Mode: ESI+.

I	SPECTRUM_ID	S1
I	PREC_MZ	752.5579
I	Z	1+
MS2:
203.180: 3 <C15H23+>
294.316: 4 <C20H40N+>
307.301: 5 <C21H39O+>
361.275: 74 <C23H37O3+>
392.293: 49
484.279: 8
611.539: 32 <C41H71O3+>
734.547: 4 <C43H77NO6P+ loss of H2O>
752.555: 100 <C43H79NO7P+ (precursor)>
//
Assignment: [M+H]+ of PE O-38:5, C43H78NO7P. Confidence 0.99. RT 7.4 min.

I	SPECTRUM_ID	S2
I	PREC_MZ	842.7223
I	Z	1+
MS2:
261.221: 6 <C18H29O+>
543.440: 10 <C35H59O4+>
545.455: 55 <C35H61O4+>
547.471: 62 <C35H63O4+>
571.471: 21 <C37H63O4+>
573.486: 6 <C37H65O4+>
597.486: 48 <C39H65O4+>
599.501: 19 <C39H67O4+>
807.682: 7
825.694: 39 <C53H93O6+ loss of NH3>
840.018: 3
842.718: 100 <C53H96NO6+ (precursor)>
//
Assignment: Lipid: TG 50:5 (C53H92O6, [M+NH4]+). RT 9.8 min.

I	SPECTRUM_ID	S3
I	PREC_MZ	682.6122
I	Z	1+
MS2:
297.245: 5
367.334: 22
369.352: 100 <C27H45+>
385.349: 10 <C27H45O+>
665.458: 6
682.608: 48 <C45H80NO3+ (precursor)>
//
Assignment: [M+NH4]+ of CE 18:2;O, C45H76O3. Confidence 0.93. RT 9.9 min.

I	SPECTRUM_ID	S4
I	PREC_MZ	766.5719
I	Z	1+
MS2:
125.001: 2 <C2H6O4P+>
184.075: 40 <C5H15NO4P+>
480.345: 2 <C24H51NO6P+>
526.329: 5 <C28H49NO6P+>
625.518: 16
764.112: 4
766.570: 100 <C44H81NO7P+ (precursor)>
//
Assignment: Lipid: PC O-36:5 (C44H80NO7P, [M+H]+). RT 6.6 min.

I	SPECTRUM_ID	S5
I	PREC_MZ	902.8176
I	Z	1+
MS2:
603.532: 82 <C39H71O4+>
902.814: 100 <C57H108NO6+ (precursor)>
//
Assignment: Level 3: TG 54:3 | C57H104O6 | [M+NH4]+. RT 16.8 min.

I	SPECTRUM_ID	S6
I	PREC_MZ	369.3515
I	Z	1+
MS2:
69.072: 1
81.072: 3
83.087: 2 <C6H11+>
93.071: 1 <C7H9+>
95.087: 4 <C7H11+>
105.070: 3 <C8H9+>
107.088: 2
109.103: 4
119.088: 4
121.101: 3 <C9H13+>
123.119: 2
133.103: 4
135.118: 8 <C10H15+>
147.118: 12 <C11H15+>
149.133: 4 <C11H17+>
159.119: 2
161.133: 12 <C12H17+>
163.150: 2
173.132: 1 <C13H17+>
175.149: 6 <C13H19+>
187.149: 2 <C14H19+>
189.163: 2
201.164: 3 <C15H21+>
203.181: 3 <C15H23+>
215.181: 5 <C16H23+>
217.199: 2
219.213: 2
229.203: 2
233.225: 2
243.215: 4
247.241: 3 <C18H31+>
257.226: 2 <C19H29+>
259.245: 3
273.257: 3 <C20H33+ loss of C7H12>
287.281: 3
369.353: 100 <C27H45+ (precursor)>
//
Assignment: The ion is C27H45+. Class: Steroids and steroid derivatives. Confidence 1.00. RT 10.5 min.

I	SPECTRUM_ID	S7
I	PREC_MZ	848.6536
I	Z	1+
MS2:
184.074: 17 <C5H15NO4P+>
790.634: 26
848.652: 100 <C50H91NO7P+ (precursor)>
//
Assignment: [M+H]+ of PC O-42:6, C50H90NO7P (rule-based lipid annotation). RT 7.8 min.

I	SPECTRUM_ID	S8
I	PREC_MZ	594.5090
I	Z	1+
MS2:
279.236: 7
405.371: 10 <C27H49O2+>
523.451: 11 <C36H59O2+ loss of H9NO3>
541.460: 18 <C36H61O3+ loss of 2 H2O + NH3>
559.470: 100 <C36H63O4+ loss of H2O + NH3>
577.480: 54 <C36H65O5+ loss of NH3>
//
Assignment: C36H68NO5+; most likely C36H64O5 as [M+NH4]+. No structure assigned. Confidence 0.87. RT 3.3 min.

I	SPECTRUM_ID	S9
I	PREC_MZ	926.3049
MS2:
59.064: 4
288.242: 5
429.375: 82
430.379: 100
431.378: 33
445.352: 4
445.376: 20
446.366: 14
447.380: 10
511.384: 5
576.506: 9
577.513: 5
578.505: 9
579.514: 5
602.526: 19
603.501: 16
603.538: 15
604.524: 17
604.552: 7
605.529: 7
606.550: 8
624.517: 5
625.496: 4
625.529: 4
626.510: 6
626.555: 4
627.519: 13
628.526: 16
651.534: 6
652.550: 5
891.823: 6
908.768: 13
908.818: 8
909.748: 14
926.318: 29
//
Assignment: Unknown. RT 10.3 min.

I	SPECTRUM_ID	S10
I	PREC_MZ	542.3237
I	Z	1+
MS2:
104.108: 4
124.997: 2
184.073: 28 <C5H15NO4P+>
448.154: 14
524.313: 7 <C28H47NO6P+ loss of H2O>
542.326: 100 <C28H49NO7P+ (precursor)>
//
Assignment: Fragments are those of a lysophosphatidylcholine. Mass fits LPC 20:5, C28H48NO7P, as [M+H]+. RT 1.0 min.

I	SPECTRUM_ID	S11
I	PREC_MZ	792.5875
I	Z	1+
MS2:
184.074: 30 <C5H15NO4P+>
651.534: 2
734.569: 55
792.589: 100 <C46H83NO7P+ (precursor)>
//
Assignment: ether phosphatidylcholine; PC O-38:6; C46H82NO7P; [M+H]+. RT 6.6 min.

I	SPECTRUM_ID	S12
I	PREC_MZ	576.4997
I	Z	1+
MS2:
279.233: 50 <C18H31O2+>
541.458: 12
559.470: 100 <C36H63O4+ loss of NH3>
576.497: 75 <C36H66NO4+ (precursor)>
//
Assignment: C36H66NO4+; most likely C36H62O4 as [M+NH4]+. No structure assigned. Confidence 0.96. RT 4.2 min.

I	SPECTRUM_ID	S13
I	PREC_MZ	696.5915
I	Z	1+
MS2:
293.211: 10 <C18H29O3+>
311.221: 11 <C18H31O4+>
369.352: 100 <C27H45+>
397.332: 4 <C24H45O4+>
581.541: 17
678.671: 6
679.567: 9 <C45H75O4+ loss of NH3>
696.589: 67 <C45H78NO4+ (precursor)>
//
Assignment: C45H78NO4+; most likely C45H74O4 as [M+NH4]+. No structure assigned. Class: Steroids and steroid derivatives. Confidence 0.97. RT 9.1 min.

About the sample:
Organism or sample type: Homo sapiens
Method: QTOF positive mode
Time: baseline before first ECT
Treatment: electroconvulsive therapy
Clinical group: treatment-resistant depression
Material: blood plasma
Dataset: Metabolomics Workbench ST000775 - GNPS - Michigan Biomarkers for Refractory Depression (Bluebird) metabolomics pilot study
Keywords: Metabolomics Workbench, ST000775, MS analysis
Repository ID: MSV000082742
